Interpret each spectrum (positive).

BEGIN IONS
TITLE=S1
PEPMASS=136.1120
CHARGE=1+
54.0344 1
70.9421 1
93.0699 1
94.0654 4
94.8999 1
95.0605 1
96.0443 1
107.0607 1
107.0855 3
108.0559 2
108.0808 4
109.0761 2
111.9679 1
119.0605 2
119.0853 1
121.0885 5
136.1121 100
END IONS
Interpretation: Ion formula C9H14N+; adduct and structure open. Eluted at 826 s.
Peak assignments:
  54.0344: C3H4N+
  93.0699: C7H9+
  94.0654: C6H8N+
  107.0855: C8H11+
  108.0808: C7H10N+
  119.0853: C9H11+
  121.0885: C8H11N+•
  136.1121: precursor

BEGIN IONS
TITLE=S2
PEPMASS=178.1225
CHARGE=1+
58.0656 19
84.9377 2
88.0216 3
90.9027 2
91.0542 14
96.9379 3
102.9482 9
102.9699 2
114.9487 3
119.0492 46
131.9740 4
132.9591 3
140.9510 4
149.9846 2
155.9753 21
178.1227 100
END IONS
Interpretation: Ion formula C11H16NO+; adduct and structure open. Eluted at 586 s.
Peak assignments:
  58.0656: C3H8N+
  91.0542: C7H7+
  119.0492: C8H7O+
  178.1227: precursor
Candidates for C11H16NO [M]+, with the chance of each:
  trimethyl(phenacyl)azanium, C[N+](C)(C)CC(=O)c1ccccc1 (0.23)
  (3-formylphenyl)methyl-trimethylazanium, C[N+](C)(C)Cc1cccc(C=O)c1 (0.18)
  (2-formylphenyl)methyl-trimethylazanium, C[N+](C)(C)Cc1ccccc1C=O (0.17)
  (4-formylphenyl)methyl-trimethylazanium, C[N+](C)(C)Cc1ccc(C=O)cc1 (0.04)
  not listed (0.38)

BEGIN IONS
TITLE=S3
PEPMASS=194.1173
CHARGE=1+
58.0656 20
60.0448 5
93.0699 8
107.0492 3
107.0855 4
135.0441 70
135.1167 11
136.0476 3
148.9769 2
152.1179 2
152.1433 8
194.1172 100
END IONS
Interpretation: Ion formula C11H16NO2+; adduct and structure open. Eluted at 829 s.
Peak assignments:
  58.0656: C3H8N+
  60.0448: C2H6NO+
  93.0699: C7H9+
  107.0492: C7H7O+
  107.0855: C8H11+
  135.0441: C8H7O2+
  135.1167: C10H15+
  194.1172: precursor
Candidates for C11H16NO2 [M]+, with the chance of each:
  (4-carboxyphenyl)methyl-trimethylazanium, C[N+](C)(C)Cc1ccc(C(=O)O)cc1 (0.30)
  not listed (0.70)

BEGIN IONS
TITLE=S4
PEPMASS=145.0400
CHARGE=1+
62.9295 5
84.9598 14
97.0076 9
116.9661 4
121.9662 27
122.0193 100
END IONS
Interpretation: Unknown. Eluted at 575 s.

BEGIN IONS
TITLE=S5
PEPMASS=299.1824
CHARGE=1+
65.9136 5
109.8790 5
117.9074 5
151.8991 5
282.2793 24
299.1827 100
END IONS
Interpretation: No confident match or formula. Eluted at 629 s.

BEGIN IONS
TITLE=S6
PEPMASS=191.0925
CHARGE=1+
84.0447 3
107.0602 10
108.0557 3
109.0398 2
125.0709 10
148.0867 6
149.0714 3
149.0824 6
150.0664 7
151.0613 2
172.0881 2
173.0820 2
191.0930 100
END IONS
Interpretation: Ion formula C9H11N4O+; adduct and structure open. Eluted at 344 s.
Peak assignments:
  84.0447: C4H6NO+
  107.0602: C6H7N2+
  108.0557: C5H6N3+
  109.0398: C5H5N2O+
  125.0709: C6H9N2O+
  148.0867: C8H10N3+
  149.0714: C8H9N2O+
  149.0824: C7H9N4+
  150.0664: C7H8N3O+
  151.0613: C6H7N4O+
  173.0820: C9H9N4+
  191.0930: precursor

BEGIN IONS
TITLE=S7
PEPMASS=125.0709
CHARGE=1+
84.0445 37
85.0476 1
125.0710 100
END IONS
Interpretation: Ion formula C6H9N2O+; adduct and structure open. Eluted at 346 s.
Peak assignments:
  84.0445: C4H6NO+
  125.0710: precursor

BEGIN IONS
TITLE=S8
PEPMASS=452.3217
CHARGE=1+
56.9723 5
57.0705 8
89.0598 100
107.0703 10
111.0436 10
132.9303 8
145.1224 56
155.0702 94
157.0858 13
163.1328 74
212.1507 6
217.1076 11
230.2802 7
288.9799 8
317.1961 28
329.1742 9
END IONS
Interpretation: Bis[2-(2-butoxyethoxy)ethyl] hexandioate, CCCCOCCOCCOC(=O)CCCCC(=O)OCCOCCOCCCC or a close isomer (C22H42O8, [M+NH4]+). Eluted at 200 s.
Peak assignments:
  57.0705: C4H9+
  89.0598: C4H9O2+
  107.0703: C4H11O3+
  111.0436: C6H7O2+
  145.1224: C8H17O2+
  155.0702: C8H11O3+
  157.0858: C8H13O3+
  163.1328: C8H19O3+
  217.1076: C10H17O5+
Candidates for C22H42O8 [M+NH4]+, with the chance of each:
  Bis[2-(2-butoxyethoxy)ethyl] hexandioate, CCCCOCCOCCOC(=O)CCCCC(=O)OCCOCCOCCCC (0.34)
  bis[2-(2-butoxyethoxy)ethyl] 2-propylpropanedioate, CCCCOCCOCCOC(=O)C(CCC)C(=O)OCCOCCOCCCC (0.03)
  not listed (0.63)

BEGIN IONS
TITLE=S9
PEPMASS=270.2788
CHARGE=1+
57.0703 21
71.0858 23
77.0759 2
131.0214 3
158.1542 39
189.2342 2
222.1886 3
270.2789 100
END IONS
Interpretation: C17H36NO+; most likely C17H35NO as [M+H]+. No structure assigned. Eluted at 647 s.
Peak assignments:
  57.0703: C4H9+
  71.0858: C5H11+
  158.1542: C9H20NO+
  270.2789: precursor
Candidates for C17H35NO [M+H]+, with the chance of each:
  N,N-bis(2-ethylhexyl)formamide, CCCCC(CC)CN(C=O)CC(CC)CCCC (0.20)
  N,N-dioctylformamide, CCCCCCCCN(C=O)CCCCCCCC (0.06)
  N-octylnonanamide, CCCCCCCCNC(=O)CCCCCCCC (0.04)
  not listed (0.70)

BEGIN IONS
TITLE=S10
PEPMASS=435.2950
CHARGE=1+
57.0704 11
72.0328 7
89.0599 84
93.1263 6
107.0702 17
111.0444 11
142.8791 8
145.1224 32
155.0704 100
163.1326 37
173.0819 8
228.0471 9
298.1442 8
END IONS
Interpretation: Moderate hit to Bis[2-(2-butoxyethoxy)ethyl] hexandioate, CCCCOCCOCCOC(=O)CCCCC(=O)OCCOCCOCCCC; C22H42O8 as [M+H]+. The formula is firmer than the structure. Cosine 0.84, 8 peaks. Eluted at 813 s.
Peak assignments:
  57.0704: C4H9+
  89.0599: C4H9O2+
  107.0702: C4H11O3+
  111.0444: C6H7O2+
  145.1224: C8H17O2+
  155.0704: C8H11O3+
  163.1326: C8H19O3+
  173.0819: C8H13O4+

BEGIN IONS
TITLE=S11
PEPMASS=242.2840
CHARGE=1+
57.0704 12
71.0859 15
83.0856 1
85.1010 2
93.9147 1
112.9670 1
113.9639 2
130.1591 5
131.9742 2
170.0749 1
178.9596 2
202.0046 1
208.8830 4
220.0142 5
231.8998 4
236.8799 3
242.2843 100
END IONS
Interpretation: Ion formula C16H36N+; adduct and structure open. Eluted at 354 s.
Peak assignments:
  57.0704: C4H9+
  71.0859: C5H11+
  83.0856: C6H11+
  85.1010: C6H13+
  130.1591: C8H20N+
  242.2843: precursor

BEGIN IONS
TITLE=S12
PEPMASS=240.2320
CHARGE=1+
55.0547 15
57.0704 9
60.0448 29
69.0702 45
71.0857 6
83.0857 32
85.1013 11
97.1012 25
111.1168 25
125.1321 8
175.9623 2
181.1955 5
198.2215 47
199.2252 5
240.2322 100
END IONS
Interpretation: Ion formula C15H30NO+; adduct and structure open. Eluted at 353 s.
Peak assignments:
  55.0547: C4H7+
  57.0704: C4H9+
  60.0448: C2H6NO+
  69.0702: C5H9+
  71.0857: C5H11+
  83.0857: C6H11+
  85.1013: C6H13+
  97.1012: C7H13+
  111.1168: C8H15+
  125.1321: C9H17+
  181.1955: C13H25+
  198.2215: C13H28N+
  240.2322: precursor

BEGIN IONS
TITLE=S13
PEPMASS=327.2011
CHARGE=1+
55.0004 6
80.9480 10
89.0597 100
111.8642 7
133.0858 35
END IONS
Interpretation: C14H30O8, seen as [M+H]+; assigned to heptaethylene glycol, OCCOCCOCCOCCOCCOCCOCCO. Eluted at 593 s.
Peak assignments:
  89.0597: C4H9O2+ (piece *CCOCCO)
  133.0858: C6H13O3+ (piece *CCOCCOCCO)
Candidates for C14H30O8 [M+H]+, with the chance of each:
  heptaethylene glycol, OCCOCCOCCOCCOCCOCCOCCO (0.97)
  not listed (0.03)

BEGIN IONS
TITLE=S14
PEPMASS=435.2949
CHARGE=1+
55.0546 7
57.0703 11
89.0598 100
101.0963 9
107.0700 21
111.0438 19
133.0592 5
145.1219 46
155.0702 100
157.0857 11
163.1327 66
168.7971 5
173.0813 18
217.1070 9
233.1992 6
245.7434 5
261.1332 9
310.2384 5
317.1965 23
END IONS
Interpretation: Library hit: Bis[2-(2-butoxyethoxy)ethyl] hexandioate; C22H42O8; [M+H]+; CCCCOCCOCCOC(=O)CCCCC(=O)OCCOCCOCCCC. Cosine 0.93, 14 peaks. Eluted at 753 s.
Peak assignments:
  55.0546: C4H7+
  57.0703: C4H9+ (piece *CCCC)
  89.0598: C4H9O2+
  101.0963: C6H13O+ (piece *CCOCCCC)
  107.0700: C4H11O3+
  111.0438: C6H7O2+
  145.1219: C8H17O2+ (piece *CCOCCOCCCC)
  155.0702: C8H11O3+
  157.0857: C8H13O3+
  163.1327: C8H19O3+ (piece *OCCOCCOCCCC)
  173.0813: C8H13O4+
  217.1070: C10H17O5+
  261.1332: C12H21O6+
  317.1965: C16H29O6+ (piece *CCOC(=O)CCCCC(=O)OCCOCCOCCCC)

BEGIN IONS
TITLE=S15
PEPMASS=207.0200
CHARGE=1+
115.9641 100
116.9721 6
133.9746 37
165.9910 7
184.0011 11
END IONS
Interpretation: Unassigned. Eluted at 781 s.

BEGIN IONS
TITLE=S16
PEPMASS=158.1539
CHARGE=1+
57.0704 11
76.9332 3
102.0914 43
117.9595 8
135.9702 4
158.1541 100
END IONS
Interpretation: C9H20NO+; most likely C9H19NO as [M+H]+. No structure assigned. Eluted at 619 s.
Peak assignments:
  57.0704: C4H9+
  102.0914: C5H12NO+
  158.1541: precursor

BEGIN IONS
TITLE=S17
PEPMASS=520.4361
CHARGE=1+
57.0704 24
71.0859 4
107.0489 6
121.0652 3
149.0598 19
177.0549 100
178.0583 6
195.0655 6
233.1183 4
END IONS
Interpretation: C32H58NO4+; most likely C32H54O4 as [M+NH4]+. No structure assigned. Eluted at 225 s.
Peak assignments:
  57.0704: C4H9+
  107.0489: C7H7O+
  149.0598: C9H9O2+
  177.0549: C10H9O3+
  195.0655: C10H11O4+
  233.1183: C14H17O3+

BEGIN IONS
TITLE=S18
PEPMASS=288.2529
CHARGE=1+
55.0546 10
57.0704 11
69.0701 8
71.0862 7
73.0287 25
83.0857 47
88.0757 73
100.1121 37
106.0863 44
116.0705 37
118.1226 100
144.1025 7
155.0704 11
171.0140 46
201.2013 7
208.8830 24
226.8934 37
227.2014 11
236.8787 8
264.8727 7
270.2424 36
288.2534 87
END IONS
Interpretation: C16H34NO3+; most likely C16H33NO3 as [M+H]+. No structure assigned. Eluted at 141 s.
Peak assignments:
  55.0546: C4H7+
  57.0704: C4H9+
  69.0701: C5H9+
  71.0862: C5H11+
  73.0287: C3H5O2+
  83.0857: C6H11+
  88.0757: C4H10NO+
  100.1121: C6H14N+
  106.0863: C4H12NO2+
  116.0705: C5H10NO2+
  118.1226: C6H16NO+
  144.1025: C7H14NO2+
  227.2014: C14H27O2+
  270.2424: C16H32NO2+
  288.2534: precursor

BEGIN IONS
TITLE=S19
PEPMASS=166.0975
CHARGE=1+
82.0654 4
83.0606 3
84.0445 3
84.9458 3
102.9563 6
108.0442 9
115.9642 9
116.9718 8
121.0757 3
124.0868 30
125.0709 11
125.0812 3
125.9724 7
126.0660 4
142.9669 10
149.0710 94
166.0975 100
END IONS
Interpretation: Ion formula C8H12N3O+; adduct and structure open. Eluted at 824 s.
Peak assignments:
  108.0442: C6H6NO+
  124.0868: C6H10N3+
  125.0709: C6H9N2O+
  149.0710: C8H9N2O+
  166.0975: precursor

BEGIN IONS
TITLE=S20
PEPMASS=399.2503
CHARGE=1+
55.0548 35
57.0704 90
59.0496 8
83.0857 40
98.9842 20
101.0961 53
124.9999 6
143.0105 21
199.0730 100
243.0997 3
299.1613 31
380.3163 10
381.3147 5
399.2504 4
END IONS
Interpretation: Tri(butoxyethyl)phosphate, CCCCOCCOP(=O)(OCCOCCCC)OCCOCCCC or a close isomer (C18H39O7P, [M+H]+). Eluted at 154 s.
Peak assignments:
  55.0548: C4H7+
  57.0704: C4H9+
  59.0496: C3H7O+
  83.0857: C6H11+
  98.9842: H4O4P+
  101.0961: C6H13O+
  124.9999: C2H6O4P+
  143.0105: C2H8O5P+
  199.0730: C6H16O5P+
  299.1613: C12H28O6P+
  399.2504: precursor
Candidates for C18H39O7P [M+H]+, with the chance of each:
  Tri(butoxyethyl)phosphate, CCCCOCCOP(=O)(OCCOCCCC)OCCOCCCC (0.48)
  not listed (0.52)

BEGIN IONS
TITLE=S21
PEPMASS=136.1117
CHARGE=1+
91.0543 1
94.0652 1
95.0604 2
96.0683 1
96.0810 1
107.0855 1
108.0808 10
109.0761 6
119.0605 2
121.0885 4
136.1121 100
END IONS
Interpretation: Ion formula C9H14N+; adduct and structure open. Eluted at 350 s.
Peak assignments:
  91.0543: C7H7+
  94.0652: C6H8N+
  96.0810: C6H10N+
  107.0855: C8H11+
  108.0808: C7H10N+
  121.0885: C8H11N+•
  136.1121: precursor

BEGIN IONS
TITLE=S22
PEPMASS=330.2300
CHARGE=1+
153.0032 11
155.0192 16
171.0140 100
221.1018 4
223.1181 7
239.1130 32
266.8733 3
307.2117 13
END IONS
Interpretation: Not annotated. Eluted at 146 s.

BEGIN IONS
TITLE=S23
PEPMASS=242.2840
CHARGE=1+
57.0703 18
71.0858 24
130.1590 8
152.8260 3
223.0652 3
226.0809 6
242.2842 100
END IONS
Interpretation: Ion formula C16H36N+; adduct and structure open. Eluted at 145 s.
Peak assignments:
  57.0703: C4H9+
  71.0858: C5H11+
  130.1590: C8H20N+
  242.2842: precursor

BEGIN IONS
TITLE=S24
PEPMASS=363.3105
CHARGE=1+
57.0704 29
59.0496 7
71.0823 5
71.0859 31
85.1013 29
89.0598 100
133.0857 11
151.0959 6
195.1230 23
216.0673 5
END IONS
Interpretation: C20H42O5, [M+H]+: 3,6,9,12-Tetraoxatetracosan-1-ol or an isomer (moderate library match). CCCCCCCCCCCCOCCOCCOCCOCCO Chain, branch and double-bond positions are not determined. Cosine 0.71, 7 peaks. Eluted at 160 s.
Peak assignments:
  57.0704: C4H9+
  71.0859: C5H11+
  85.1013: C6H13+
  151.0959: C6H15O4+
  195.1230: C8H19O5+

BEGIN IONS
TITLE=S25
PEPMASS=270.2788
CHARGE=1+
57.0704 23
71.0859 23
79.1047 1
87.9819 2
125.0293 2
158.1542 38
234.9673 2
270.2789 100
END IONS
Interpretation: C17H36NO+; most likely C17H35NO as [M+H]+. No structure assigned. Eluted at 167 s.
Peak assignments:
  57.0704: C4H9+
  71.0859: C5H11+
  158.1542: C9H20NO+
  270.2789: precursor
Candidates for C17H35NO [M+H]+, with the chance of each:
  N,N-bis(2-ethylhexyl)formamide, CCCCC(CC)CN(C=O)CC(CC)CCCC (0.15)
  N,N-dioctylformamide, CCCCCCCCN(C=O)CCCCCCCC (0.06)
  N-octylnonanamide, CCCCCCCCNC(=O)CCCCCCCC (0.04)
  not listed (0.75)

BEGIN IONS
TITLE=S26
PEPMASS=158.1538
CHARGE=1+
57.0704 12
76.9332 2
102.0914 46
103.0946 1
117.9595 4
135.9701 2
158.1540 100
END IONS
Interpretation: C9H20NO+; most likely C9H19NO as [M+H]+. No structure assigned. Eluted at 139 s.
Peak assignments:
  57.0704: C4H9+
  102.0914: C5H12NO+
  158.1540: precursor

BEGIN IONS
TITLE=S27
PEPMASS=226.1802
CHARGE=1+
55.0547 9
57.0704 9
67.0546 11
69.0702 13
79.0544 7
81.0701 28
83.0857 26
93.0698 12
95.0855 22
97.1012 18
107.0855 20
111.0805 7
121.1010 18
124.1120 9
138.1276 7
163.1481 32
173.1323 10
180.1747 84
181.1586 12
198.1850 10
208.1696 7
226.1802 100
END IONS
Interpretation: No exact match. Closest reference: FA 13:1;O2 ([M+H-H2O]+ 227.1642), shifted by -0.9840 (+HN -O). That gives C13H24NO2+. Suggests O replaced by NH (such as acid to amide). Treat the relationship as a lead only. Eluted at 132 s.
Peak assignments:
  55.0547: C4H7+
  57.0704: C4H9+
  67.0546: C5H7+
  69.0702: C5H9+
  79.0544: C6H7+
  81.0701: C6H9+
  83.0857: C6H11+
  93.0698: C7H9+
  95.0855: C7H11+
  97.1012: C7H13+
  107.0855: C8H11+
  111.0805: C7H11O+
  121.1010: C9H13+
  124.1120: C8H14N+
  138.1276: C9H16N+
  163.1481: C12H19+
  180.1747: C12H22N+
  181.1586: C12H21O+
  226.1802: precursor

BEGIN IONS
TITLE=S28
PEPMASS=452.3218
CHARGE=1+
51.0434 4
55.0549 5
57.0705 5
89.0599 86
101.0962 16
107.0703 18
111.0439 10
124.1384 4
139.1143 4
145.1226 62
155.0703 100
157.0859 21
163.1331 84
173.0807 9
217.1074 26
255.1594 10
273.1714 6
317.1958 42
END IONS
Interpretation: Bis[2-(2-butoxyethoxy)ethyl] hexandioate, CCCCOCCOCCOC(=O)CCCCC(=O)OCCOCCOCCCC or a close isomer (C22H42O8, [M+NH4]+). Eluted at 230 s.
Peak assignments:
  55.0549: C4H7+
  57.0705: C4H9+
  89.0599: C4H9O2+
  101.0962: C6H13O+
  107.0703: C4H11O3+
  111.0439: C6H7O2+
  145.1226: C8H17O2+
  155.0703: C8H11O3+
  157.0859: C8H13O3+
  163.1331: C8H19O3+
  173.0807: C8H13O4+
  217.1074: C10H17O5+
Candidates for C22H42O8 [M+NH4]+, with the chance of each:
  Bis[2-(2-butoxyethoxy)ethyl] hexandioate, CCCCOCCOCCOC(=O)CCCCC(=O)OCCOCCOCCCC (0.35)
  bis[2-(2-butoxyethoxy)ethyl] 2-propylpropanedioate, CCCCOCCOCCOC(=O)C(CCC)C(=O)OCCOCCOCCCC (0.03)
  not listed (0.62)

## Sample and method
Mass spectrometer: Q Exactive
Run type: blank
Method: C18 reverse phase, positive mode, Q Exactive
Dataset: ONR Primary - Rat - plasma
